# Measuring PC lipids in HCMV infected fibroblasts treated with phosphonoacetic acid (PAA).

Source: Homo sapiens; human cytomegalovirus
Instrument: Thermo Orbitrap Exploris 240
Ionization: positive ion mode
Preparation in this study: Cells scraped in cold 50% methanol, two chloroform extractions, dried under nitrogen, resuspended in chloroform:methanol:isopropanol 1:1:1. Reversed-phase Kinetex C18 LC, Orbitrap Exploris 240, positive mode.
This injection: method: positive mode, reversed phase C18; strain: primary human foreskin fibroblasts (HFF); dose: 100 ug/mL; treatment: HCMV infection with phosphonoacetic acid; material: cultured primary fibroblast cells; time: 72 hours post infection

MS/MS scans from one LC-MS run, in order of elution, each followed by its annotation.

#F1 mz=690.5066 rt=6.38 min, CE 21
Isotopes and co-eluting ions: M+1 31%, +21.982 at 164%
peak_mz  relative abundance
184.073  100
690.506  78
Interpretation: Fragments are those of a phosphatidylcholine. Mass fits PC 29:1, C37H72NO8P, as [M+H]+. Sum composition; the individual chains are not resolved.

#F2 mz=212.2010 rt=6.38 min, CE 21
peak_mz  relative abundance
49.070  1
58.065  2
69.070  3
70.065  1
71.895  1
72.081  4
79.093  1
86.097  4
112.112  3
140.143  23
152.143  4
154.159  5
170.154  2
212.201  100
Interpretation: The ion is C13H26NO+.

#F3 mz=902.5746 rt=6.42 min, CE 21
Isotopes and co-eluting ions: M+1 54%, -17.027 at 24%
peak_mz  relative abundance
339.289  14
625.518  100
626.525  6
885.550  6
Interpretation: Fragment formulas: 885.550 C47H82O13P+, 626.525 C37H73NO4P+, 339.289 C21H39O3+. PI 38:5, C47H81O13P, [M+NH4]+; phosphatidylinositol by its class-specific fragments.

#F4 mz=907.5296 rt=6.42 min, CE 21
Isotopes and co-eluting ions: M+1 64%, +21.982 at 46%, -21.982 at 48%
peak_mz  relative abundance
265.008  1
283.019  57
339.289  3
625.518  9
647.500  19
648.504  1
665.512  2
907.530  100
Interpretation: Fragment formulas: 339.289 C21H39O3+, 283.019 C6H13NaO9P+. Ion C47H81NaO13P+, likely [M+Na]+ of C47H81O13P; structure open. Class: Glycerophospholipids.

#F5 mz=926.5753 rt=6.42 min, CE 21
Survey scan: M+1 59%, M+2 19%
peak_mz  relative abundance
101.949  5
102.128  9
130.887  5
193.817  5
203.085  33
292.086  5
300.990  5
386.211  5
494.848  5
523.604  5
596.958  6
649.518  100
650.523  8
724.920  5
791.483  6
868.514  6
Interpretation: Fragments: 791.483 C44H72O10P+, 386.211 C26H28NO2+, 203.085 C16H11+, 102.128 C6H16N+. [M+NH4]+ of PI 40:7, C49H81O13P (rule-based lipid annotation).

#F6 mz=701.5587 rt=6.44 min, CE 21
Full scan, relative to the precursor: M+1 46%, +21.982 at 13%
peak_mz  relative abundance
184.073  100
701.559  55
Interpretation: Fragments are those of a sphingomyelin. Mass fits SM 34:2;O2, C39H77N2O6P, as [M+H]+. Only the total of carbons and double bonds is known.

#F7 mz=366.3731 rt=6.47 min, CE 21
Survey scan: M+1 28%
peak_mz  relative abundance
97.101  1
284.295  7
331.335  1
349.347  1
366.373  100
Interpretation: Main product ions: 349.347 C24H45O+, 284.295 C18H38NO+, 97.101 C7H13+. The ion is C24H48NO+.

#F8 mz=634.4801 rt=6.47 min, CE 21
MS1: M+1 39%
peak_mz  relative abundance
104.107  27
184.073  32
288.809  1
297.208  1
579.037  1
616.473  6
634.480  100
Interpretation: Fragments: 184.073 C5H15NO4P+, 104.107 C5H14NO+. Ion C34H69NO7P+, likely [M+H]+ of C34H68NO7P; structure open. Class: Glycerophospholipids.

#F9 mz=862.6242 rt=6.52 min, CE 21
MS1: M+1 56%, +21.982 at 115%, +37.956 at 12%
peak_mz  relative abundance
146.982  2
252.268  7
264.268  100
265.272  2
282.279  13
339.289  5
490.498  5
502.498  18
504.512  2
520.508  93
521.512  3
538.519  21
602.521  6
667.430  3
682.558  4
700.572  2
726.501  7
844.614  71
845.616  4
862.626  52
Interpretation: Fragment formulas: 520.508 C34H66NO2+, 264.268 C18H34N+. Ion C46H88NO13+, likely [M+H]+ of C46H87NO13; structure open. Class: Sphingolipids.

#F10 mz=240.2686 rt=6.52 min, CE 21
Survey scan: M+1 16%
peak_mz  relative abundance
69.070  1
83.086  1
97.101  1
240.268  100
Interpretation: Fragments: 97.101 C7H13+, 83.086 C6H11+, 69.070 C5H9+. The ion is C16H34N+.

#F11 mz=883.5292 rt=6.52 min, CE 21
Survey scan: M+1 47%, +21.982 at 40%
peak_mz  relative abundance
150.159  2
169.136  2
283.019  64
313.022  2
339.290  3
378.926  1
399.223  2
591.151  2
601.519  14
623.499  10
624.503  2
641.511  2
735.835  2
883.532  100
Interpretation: Fragments: 601.519 C39H69O4+, 339.290 C21H39O3+, 283.019 C6H13NaO9P+. Ion C45H81NaO13P+, likely [M+Na]+ of C45H81O13P; structure open.

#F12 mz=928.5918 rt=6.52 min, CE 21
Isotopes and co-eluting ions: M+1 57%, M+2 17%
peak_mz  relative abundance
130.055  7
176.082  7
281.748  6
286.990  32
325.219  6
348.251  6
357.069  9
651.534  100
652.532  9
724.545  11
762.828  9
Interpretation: PI 40:6, C49H83O13P, [M+NH4]+; phosphatidylinositol by its class-specific fragments.

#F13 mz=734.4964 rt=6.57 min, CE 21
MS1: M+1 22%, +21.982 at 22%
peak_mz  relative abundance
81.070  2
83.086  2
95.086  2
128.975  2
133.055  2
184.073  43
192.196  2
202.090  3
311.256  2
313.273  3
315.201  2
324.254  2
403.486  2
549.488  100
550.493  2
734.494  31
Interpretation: PS 32:1, C38H72NO10P, [M+H]+; phosphatidylserine by its class-specific fragments. Only the total of carbons and double bonds is known.

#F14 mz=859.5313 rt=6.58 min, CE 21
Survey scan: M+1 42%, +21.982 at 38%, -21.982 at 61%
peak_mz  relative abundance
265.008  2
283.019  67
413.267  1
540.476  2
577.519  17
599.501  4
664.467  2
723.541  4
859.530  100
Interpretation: Main product ions: 723.541 C42H75O9+, 577.519 C37H69O4+, 283.019 C6H13NaO9P+. Ion C43H81NaO13P+, likely [M+Na]+ of C43H81O13P; structure open.

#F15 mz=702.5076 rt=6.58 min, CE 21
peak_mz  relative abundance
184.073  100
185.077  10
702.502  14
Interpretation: Ion C38H73NO8P+, likely [M+H]+ of C38H72NO8P; structure open. Class: Glycerophospholipids.

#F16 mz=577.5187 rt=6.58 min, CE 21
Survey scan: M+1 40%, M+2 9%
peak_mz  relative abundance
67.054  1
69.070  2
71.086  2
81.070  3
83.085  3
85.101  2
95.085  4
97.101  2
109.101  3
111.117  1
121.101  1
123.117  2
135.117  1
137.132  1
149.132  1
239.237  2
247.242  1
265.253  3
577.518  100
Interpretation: Peaks explained: 95.085 C7H11+, 83.085 C6H11+. The ion is C37H69O4+. Class: Glycerolipids.

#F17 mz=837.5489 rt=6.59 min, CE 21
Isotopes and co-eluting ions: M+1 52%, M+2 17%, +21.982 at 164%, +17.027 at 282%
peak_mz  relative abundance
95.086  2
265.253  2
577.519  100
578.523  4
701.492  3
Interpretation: Ion C43H82O13P+, likely [M+H]+ of C43H81O13P; structure open. Class: Glycerophospholipids.

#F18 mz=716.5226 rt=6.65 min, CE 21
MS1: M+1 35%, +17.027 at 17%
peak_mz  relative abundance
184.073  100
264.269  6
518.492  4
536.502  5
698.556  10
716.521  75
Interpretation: Peaks explained: 264.269 C18H34N+, 184.073 C5H15NO4P+. The ion is C39H75NO8P+.
